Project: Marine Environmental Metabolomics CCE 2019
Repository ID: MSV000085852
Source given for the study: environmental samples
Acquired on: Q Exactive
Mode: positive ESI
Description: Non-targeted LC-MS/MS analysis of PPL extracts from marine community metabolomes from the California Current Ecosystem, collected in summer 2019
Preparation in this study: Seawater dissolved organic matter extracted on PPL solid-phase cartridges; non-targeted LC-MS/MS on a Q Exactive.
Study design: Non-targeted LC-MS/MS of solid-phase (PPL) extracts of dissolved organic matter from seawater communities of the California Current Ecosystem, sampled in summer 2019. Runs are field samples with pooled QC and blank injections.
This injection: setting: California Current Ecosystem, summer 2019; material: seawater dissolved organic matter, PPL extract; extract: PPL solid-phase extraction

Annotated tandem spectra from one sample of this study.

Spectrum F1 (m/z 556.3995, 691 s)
dominant, >30%: m/z 89.060 133.086 159.117 [C12H15+]
intermediate, 5-30%: m/z 81.071 [C6H9+] 84.045 [C4H6NO+] 85.102 [C6H13+] 93.070 [C7H9+] 95.086 [C7H11+] 102.055 [C4H8NO2+] 107.086 [C8H11+] 109.102 [C8H13+] 117.091 [C6H13O2+] 119.086 [C9H11+] 145.101 [C11H13+] 147.117 [C11H15+] 157.101 [C12H13+] 161.132 [C12H17+] 171.117 [C13H15+] 173.133 [C13H17+] 177.112 395.331 437.342 [C30H45O2+ (C4H9NO3 lost)]
What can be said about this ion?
Composition C34H54NO5+; not identified further. Estimated probability 0.90.

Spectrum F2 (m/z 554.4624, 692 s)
dominant, >30%: m/z 89.060 133.086
intermediate, 5-30%: m/z 81.070 [C6H9+] 85.102 [C6H13+] 87.044 [C4H7O2+] 97.102 [C7H13+] 99.118 [C7H15+] 107.071 [C4H11O3+] 107.086 [C8H11+] 121.102 [C9H13+] 151.097 [C6H15O4+] 165.091 [C10H13O2+] 177.113 233.117 259.169 [C17H23O2+] 277.181 [C17H25O3+] 305.268 327.202 [C14H31O8+] 349.292 429.322 474.350 537.434
Which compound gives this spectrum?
C29H64NO8+; most likely C29H60O8 as [M+NH4]+. No structure assigned. Likely class: Organooxygen compounds. Estimated probability 0.93.
Chance of each structure for C29H60O8 [M+NH4]+: CCCCCCCCCCCCCCCOCCOCCOCCOCCOCCOCCOCCO: 0.43; CC(C)CCCC(C)CCCC(C)CCOCCOCCOCCOCCOCCOCCOCCO: 0.04; none of these: 0.53

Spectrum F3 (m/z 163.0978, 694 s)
dominant, >30%: m/z 81.045 [C4H5N2+ (C4H6N2 lost)] 82.053 122.072 [C6H8N3+ (C2H3N lost)] 123.079 [C6H9N3+•] 136.087 [C7H10N3+ (HCN lost)] 163.098 [C8H11N4+ precursor]
intermediate, 5-30%: m/z 95.061 [C5H7N2+ (C3H4N2 lost)] 97.077 [C5H9N2+ (C3H2N2 lost)] 121.076 [C7H9N2+ (CH2N2 lost)] 140.082
minor, <5%: m/z 98.072 120.056 146.071
Which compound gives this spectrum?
Composition C8H11N4+; not identified further. Estimated probability 1.00.

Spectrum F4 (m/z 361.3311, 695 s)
dominant, >30%: m/z 89.060 104.968 122.979 151.097 [C6H15O4+]
intermediate, 5-30%: m/z 85.102 [C6H13+] 91.055 [C7H7+] 92.058 102.953 133.086 268.300 269.303
minor, <5%: m/z 83.086 [C6H11+] 93.070 97.102 100.938 107.071 [C4H11O3+] 107.086 111.117 131.960 145.995 185.079 221.132
Best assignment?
C21H45O4+; most likely C21H44O4 as [M+H]+. No structure assigned. Estimated probability 0.92.
Chance of each structure for C21H44O4 [M+H]+: 2-[2-(2-pentadecoxyethoxy)ethoxy]ethanol, CCCCCCCCCCCCCCCOCCOCCOCCO: 0.47; none of these: 0.53

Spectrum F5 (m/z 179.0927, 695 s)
dominant, >30%: m/z 137.082 [C6H9N4+ (C2H2O lost)]
intermediate, 5-30%: m/z 81.045 [C4H5N2+ (C4H6N2O lost)] 95.061 [C5H7N2+ (C3H4N2O lost)] 97.076 [C5H9N2+ (C3H2N2O lost)] 120.056 [C6H6N3+ (C2H5NO lost)] 136.087 [C7H10N3+ (HNCO lost)] 138.103 161.082 [C8H9N4+ (H2O lost)] 162.103 179.093 [C8H11N4O+ precursor]
minor, <5%: m/z 83.061 [C4H7N2+ (C4H4N2O lost)] 96.056 [C4H6N3+ (C4H5NO lost)] 97.040 110.072 [C5H8N3+ (C3H3NO lost)] 111.092 [C6H11N2+ (C2N2O lost)] 112.087 121.077 [C7H9N2+ (CH2N2O lost)] 122.072 [C6H8N3+ (C2H3NO lost)] 124.087 137.107 138.066 [C6H8N3O+ (C2H3N lost)] 139.110
Which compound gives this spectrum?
Composition C8H11N4O+; not identified further. Estimated probability 1.00.

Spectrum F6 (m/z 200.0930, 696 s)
dominant, >30%: m/z 109.040 118.040 [C6H4N3+ (C4H6N2 lost)] 136.051 159.067 [C8H7N4+ (C2H3N lost)] 160.074 [C8H8N4+•] 200.093 [C10H10N5+ precursor]
intermediate, 5-30%: m/z 105.045 [C6H5N2+ (C4H5N3 lost)] 120.056 [C6H6N3+ (C4H4N2 lost)] 132.056 [C7H6N3+ (C3H4N2 lost)] 133.064 [C7H7N3+•] 146.071 [C8H8N3+ (C2H2N2 lost)] 173.083 [C9H9N4+ (HCN lost)] 177.077
minor, <5%: m/z 93.045 107.060 119.048 122.071 138.067 140.143 158.963
What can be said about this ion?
Composition C10H10N5+; not identified further. Estimated probability 0.93.

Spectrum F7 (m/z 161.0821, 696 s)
dominant, >30%: m/z 120.056 [C6H6N3+ (C2H3N lost)] 121.064 [C6H7N3+•] 161.082 [C8H9N4+ precursor]
intermediate, 5-30%: m/z 79.030 [C4H3N2+ (C4H6N2 lost)] 93.045 [C5H5N2+ (C3H4N2 lost)] 134.072 [C7H8N3+ (HCN lost)] 138.066
minor, <5%: m/z 81.046 95.061 96.045 107.061 108.056 111.056 119.061 [C7H7N2+ (CH2N2 lost)] 139.070
What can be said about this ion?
Composition C8H9N4+; not identified further. Estimated probability 1.00.

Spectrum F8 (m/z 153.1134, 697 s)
dominant, >30%: m/z 110.072 [C5H8N3+ (C2H5N lost)] 111.092 [C6H11N2+ (CH2N2 lost)] 112.087 [C5H10N3+ (C2H3N lost)] 136.087 [C7H10N3+ (NH3 lost)] 153.113 [C7H13N4+ precursor]
intermediate, 5-30%: m/z 85.077 [C4H9N2+ (C3H4N2 lost)] 95.061 [C5H7N2+ (C2H6N2 lost)] 109.076 [C6H9N2+ (CH4N2 lost)] 111.080
minor, <5%: m/z 83.061 96.056 97.076 113.095 122.071 126.103 [C6H12N3+ (HCN lost)]
Which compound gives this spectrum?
Composition C7H13N4+; not identified further. Estimated probability 1.00.

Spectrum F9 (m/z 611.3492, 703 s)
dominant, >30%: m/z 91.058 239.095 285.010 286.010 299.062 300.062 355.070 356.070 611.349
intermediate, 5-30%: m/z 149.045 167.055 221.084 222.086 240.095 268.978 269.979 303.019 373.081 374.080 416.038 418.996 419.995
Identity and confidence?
Unassigned.

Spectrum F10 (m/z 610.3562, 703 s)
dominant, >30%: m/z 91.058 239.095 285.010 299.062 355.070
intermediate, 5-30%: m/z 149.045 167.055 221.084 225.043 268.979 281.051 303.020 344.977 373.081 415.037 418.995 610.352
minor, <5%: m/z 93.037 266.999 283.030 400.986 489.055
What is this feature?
Unknown.

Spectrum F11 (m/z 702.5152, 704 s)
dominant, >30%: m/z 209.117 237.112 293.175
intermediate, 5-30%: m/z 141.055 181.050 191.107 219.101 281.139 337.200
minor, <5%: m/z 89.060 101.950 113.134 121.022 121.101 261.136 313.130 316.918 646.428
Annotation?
Unassigned.

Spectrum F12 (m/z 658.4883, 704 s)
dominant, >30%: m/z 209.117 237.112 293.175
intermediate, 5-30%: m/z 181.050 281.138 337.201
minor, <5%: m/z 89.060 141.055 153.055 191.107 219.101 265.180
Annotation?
Not annotated.
